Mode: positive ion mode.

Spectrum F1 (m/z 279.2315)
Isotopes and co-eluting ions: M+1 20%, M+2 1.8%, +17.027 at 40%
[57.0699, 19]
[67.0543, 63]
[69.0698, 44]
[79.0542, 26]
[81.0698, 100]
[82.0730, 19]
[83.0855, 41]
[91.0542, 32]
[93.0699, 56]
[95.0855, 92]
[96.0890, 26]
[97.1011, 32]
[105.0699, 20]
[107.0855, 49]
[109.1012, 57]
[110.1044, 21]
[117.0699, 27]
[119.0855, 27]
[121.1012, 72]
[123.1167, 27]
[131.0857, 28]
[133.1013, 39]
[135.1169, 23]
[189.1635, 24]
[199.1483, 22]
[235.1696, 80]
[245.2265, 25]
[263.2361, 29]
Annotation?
Composition C18H31O2+; not identified further. (p = 0.99). Observed at 4.5 min. Collision energy 30.

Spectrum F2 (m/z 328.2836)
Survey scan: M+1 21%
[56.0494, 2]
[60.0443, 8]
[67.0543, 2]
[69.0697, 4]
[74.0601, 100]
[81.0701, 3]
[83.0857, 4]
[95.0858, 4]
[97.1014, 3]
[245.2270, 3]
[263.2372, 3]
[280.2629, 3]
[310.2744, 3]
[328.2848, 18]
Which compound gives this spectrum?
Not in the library, but it fragments like 3-hydroxyhexadecanoyl serine (CCCCCCCCCCCCCC(O)CC(=O)NC(CO)C(=O)O) offset by -31.9898 = -O2. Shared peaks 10, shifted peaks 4. Likely C19H37NO3, observed as [M+H]+. Probably two oxygens fewer; the site is not known. Treat the relationship as a lead only. Observed at 4.7 min. Collision energy 30.

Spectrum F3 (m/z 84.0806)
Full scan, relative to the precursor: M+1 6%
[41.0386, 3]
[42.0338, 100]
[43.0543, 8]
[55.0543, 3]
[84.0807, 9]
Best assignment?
Composition C5H10N+; not identified further. May be an in-source fragment. (p = 0.99). Observed at 4.6 min. Collision energy 30.

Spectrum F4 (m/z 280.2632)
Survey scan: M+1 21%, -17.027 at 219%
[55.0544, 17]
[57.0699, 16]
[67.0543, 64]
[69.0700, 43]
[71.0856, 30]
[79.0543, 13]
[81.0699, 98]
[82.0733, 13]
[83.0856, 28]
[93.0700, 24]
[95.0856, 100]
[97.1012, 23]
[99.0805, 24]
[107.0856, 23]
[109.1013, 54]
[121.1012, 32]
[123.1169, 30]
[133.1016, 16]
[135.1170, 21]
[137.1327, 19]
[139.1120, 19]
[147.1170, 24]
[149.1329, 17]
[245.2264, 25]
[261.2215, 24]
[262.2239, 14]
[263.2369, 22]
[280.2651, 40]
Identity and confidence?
Composition C18H34NO+; not identified further. (p = 1.00). Observed at 4.7 min. Collision energy 30.

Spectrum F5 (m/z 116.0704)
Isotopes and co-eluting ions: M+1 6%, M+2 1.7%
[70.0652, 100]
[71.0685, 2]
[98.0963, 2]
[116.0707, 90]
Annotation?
Proline, O=C(O)C1CCCN1; C5H9NO2, [M+H]+. No standard was run. (p = 0.92). Observed at 4.7 min. Collision energy 30.
Ranked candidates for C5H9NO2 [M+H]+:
Proline, O=C(O)C1CCCN1, p=92%
something else, p=8%

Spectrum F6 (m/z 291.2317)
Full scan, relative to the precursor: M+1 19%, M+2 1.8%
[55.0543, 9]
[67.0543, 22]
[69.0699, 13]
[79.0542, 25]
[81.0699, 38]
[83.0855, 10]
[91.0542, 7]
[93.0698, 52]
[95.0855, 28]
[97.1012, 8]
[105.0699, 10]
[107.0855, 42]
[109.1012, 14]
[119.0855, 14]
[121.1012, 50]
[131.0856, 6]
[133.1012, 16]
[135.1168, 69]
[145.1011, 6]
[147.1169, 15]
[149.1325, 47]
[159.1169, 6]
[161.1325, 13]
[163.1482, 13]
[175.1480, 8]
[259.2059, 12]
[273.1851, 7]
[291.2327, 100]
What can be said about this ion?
Composition C19H31O2+; not identified further. (p = 1.00). Observed at 4.6 min. Collision energy 30.

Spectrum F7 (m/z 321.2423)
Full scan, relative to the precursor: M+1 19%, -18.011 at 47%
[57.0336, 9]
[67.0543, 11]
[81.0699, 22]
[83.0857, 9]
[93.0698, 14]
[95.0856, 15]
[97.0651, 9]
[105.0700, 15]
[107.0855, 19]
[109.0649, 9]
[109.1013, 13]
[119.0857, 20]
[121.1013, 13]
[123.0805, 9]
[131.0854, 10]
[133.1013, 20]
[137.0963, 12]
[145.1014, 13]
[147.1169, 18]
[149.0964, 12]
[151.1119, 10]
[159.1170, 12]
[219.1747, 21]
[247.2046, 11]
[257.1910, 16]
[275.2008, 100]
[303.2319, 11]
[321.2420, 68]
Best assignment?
Composition C20H33O3+; not identified further. May be an in-source fragment. (p = 1.00). Observed at 4.6 min. Collision energy 30.

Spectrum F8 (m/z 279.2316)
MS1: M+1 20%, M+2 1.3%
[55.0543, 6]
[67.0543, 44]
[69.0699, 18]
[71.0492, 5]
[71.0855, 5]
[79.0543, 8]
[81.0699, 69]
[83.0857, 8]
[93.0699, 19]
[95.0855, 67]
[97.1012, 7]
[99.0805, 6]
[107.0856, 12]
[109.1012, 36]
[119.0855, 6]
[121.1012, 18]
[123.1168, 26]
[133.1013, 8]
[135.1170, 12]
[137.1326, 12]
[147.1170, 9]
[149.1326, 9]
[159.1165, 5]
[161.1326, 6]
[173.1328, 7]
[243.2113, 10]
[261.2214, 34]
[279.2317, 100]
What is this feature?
Composition C18H31O2+; not identified further. (p = 1.00). Observed at 4.7 min. Collision energy 30.

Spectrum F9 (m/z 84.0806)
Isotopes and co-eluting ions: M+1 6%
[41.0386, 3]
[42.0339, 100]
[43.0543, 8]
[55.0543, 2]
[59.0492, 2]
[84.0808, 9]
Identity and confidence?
Composition C5H10N+; not identified further. (p = 0.99). Observed at 4.7 min. Collision energy 30.

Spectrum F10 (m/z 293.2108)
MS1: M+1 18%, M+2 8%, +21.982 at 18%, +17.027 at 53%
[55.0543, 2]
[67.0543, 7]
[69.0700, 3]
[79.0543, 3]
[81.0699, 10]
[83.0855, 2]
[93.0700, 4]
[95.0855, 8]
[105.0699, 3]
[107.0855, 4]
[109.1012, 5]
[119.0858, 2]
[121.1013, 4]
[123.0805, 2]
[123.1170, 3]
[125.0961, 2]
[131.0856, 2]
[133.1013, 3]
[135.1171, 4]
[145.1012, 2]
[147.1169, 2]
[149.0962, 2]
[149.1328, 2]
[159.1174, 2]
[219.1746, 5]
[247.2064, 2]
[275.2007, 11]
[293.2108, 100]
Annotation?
Composition C18H29O3+; not identified further. Likely class: Fatty Acyls. (p = 1.00). Observed at 4.6 min. Collision energy 30.

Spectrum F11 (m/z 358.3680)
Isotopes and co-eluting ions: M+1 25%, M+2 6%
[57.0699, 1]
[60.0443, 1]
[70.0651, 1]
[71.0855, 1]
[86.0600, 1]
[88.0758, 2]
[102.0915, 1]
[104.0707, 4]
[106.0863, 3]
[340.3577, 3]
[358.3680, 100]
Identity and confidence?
Composition C22H48NO2+; not identified further. (p = 1.00). Observed at 4.6 min. Collision energy 30.

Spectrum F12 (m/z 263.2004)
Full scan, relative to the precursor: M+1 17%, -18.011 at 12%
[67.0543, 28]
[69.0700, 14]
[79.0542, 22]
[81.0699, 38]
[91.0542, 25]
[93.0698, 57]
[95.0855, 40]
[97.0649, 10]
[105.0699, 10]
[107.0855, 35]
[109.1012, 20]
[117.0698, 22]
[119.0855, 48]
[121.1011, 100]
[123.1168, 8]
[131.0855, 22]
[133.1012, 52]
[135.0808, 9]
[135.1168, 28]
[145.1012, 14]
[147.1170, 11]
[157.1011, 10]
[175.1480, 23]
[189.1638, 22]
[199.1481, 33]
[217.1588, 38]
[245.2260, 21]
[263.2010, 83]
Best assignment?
Composition C17H27O2+; not identified further. (p = 1.00). Observed at 4.5 min. Collision energy 30.

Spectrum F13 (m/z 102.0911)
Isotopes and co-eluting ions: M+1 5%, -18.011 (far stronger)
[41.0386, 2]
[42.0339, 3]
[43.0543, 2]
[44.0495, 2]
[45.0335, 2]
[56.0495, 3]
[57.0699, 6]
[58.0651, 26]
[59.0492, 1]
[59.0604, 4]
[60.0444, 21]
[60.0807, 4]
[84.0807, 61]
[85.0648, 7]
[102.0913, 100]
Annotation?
Composition C5H12NO+; not identified further. May be an in-source fragment. (p = 1.00). Observed at 4.5 min. Collision energy 30.

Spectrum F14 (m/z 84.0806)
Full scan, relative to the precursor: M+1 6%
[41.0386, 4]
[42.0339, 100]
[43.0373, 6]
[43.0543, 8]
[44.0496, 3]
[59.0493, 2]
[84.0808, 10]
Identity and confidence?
Composition C5H10N+; not identified further. May be an in-source fragment. (p = 0.99). Observed at 4.6 min. Collision energy 30.

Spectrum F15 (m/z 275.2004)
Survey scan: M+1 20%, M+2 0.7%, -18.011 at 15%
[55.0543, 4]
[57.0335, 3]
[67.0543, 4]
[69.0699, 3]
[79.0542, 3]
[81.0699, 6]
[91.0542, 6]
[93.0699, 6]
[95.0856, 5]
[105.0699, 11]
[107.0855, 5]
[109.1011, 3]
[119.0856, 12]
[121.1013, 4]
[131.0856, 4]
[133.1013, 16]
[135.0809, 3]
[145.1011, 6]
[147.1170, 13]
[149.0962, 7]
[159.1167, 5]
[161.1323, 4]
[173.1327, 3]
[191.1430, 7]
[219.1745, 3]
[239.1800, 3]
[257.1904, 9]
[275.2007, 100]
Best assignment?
Composition C18H27O2+; not identified further. (p = 1.00). Observed at 4.5 min. Collision energy 30.

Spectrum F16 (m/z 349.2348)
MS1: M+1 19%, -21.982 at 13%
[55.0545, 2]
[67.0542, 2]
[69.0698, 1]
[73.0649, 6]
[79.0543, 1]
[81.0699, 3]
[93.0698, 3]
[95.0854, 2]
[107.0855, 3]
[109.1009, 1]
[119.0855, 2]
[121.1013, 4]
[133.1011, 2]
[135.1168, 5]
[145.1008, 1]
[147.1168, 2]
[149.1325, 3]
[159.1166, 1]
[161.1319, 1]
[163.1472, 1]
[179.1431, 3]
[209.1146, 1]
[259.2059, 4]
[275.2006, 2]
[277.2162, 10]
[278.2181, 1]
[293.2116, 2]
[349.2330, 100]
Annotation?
Composition C19H34NaO4+; not identified further. Another ion of the same compound would help confirm this. (p = 0.97). Observed at 4.6 min. Collision energy 30.

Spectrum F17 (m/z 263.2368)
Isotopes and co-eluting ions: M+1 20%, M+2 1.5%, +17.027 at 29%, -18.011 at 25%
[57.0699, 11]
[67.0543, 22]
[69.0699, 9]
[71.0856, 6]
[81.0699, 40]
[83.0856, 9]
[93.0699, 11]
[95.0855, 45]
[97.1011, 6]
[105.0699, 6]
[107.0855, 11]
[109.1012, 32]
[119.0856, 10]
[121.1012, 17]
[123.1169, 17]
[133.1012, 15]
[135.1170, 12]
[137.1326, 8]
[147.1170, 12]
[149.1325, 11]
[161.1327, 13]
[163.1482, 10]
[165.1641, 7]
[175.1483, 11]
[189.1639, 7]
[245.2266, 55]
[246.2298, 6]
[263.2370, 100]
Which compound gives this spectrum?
Composition C18H31O+; not identified further. (p = 1.00). Observed at 4.7 min. Collision energy 30.

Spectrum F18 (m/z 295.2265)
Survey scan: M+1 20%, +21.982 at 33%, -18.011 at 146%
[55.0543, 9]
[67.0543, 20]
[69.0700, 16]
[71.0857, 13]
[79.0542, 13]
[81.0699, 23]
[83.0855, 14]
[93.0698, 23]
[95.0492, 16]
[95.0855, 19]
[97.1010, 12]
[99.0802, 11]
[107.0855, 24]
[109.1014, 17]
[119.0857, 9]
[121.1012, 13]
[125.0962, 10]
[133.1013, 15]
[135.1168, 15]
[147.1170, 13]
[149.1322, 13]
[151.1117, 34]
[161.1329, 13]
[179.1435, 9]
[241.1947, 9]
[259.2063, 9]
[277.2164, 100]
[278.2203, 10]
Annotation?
C18H31O3+; most likely C18H30O3 as [M+H]+. No structure assigned. (p = 0.91). Observed at 4.7 min. Collision energy 30.

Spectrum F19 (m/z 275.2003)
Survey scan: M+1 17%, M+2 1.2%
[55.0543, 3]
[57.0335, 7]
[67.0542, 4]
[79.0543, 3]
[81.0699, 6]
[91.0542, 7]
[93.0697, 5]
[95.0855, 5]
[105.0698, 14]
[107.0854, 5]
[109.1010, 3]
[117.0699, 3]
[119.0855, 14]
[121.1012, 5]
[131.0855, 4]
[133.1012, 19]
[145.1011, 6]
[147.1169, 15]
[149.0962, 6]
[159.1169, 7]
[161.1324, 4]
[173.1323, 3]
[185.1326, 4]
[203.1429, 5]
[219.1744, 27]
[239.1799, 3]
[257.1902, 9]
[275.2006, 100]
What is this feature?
Composition C18H27O2+; not identified further. May be an in-source fragment. (p = 1.00). Observed at 4.7 min. Collision energy 30.

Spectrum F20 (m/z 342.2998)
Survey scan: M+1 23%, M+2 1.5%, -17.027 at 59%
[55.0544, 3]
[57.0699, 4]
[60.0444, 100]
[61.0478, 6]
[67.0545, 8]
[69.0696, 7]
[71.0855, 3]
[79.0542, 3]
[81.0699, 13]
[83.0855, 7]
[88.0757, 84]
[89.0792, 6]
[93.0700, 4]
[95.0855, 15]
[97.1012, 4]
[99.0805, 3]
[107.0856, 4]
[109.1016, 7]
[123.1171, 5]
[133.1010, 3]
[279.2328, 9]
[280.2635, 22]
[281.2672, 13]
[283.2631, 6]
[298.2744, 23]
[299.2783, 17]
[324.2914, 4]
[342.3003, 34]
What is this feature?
Ion formula probably C20H40NO3+. (p = 0.81). Observed at 4.5 min. Collision energy 30.

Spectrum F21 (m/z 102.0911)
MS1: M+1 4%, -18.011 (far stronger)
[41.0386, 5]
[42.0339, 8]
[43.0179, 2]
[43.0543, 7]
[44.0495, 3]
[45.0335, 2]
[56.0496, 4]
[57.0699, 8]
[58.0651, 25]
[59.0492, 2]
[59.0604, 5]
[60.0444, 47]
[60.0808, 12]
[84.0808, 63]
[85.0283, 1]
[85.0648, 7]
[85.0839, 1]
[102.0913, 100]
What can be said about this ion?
Composition C5H12NO+; not identified further. (p = 1.00). Observed at 4.6 min. Collision energy 30.

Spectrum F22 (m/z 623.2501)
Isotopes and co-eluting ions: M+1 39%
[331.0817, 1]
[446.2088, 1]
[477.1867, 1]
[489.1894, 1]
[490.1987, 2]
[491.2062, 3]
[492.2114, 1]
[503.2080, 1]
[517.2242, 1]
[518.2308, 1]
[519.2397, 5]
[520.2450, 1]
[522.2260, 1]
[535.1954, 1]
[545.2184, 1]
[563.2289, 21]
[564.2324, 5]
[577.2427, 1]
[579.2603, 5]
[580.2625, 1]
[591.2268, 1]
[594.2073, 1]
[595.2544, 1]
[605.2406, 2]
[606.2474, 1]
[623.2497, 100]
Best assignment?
C35H35N4O7+; most likely C35H34N4O7 as [M+H]+. No structure assigned. Likely class: Tetrapyrroles and derivatives. (p = 0.97). Observed at 4.5 min. Collision energy 30.
Ranked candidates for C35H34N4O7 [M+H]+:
CCC1=C(C)c2cc3nc(cc4[nH]c(c5c6[nH]c(cc1n2)c(C)c6C(=O)OC5=O)C(CCC(=O)OC)C4C)C(C)=C3C=CC(=O)O, p=16%
C=CC1=C(C)C2=NC1=CC1=NC(=CC3=NC4=C(C5=NC(=C2)C(C)C5CCC(=O)O)C(O)(C(=O)OC)OC(=O)C4=C3C)C(CC)=C1C (in silico), p=8%
something else, p=76%

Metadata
Species: Medicago sativa (alfalfa silage)
Mass spectrometer: Thermo Orbitrap Exploris 120
Treatment: no inoculation (water spray control)
Method: positive mode
Material: alfalfa silage
This injection: chromatography: Reversed phase; Phenomenex Kinetex HILIC (50 x 2.1 mm, 2.6 μm); sample source: CK Silage; factor: No inoculation
Title: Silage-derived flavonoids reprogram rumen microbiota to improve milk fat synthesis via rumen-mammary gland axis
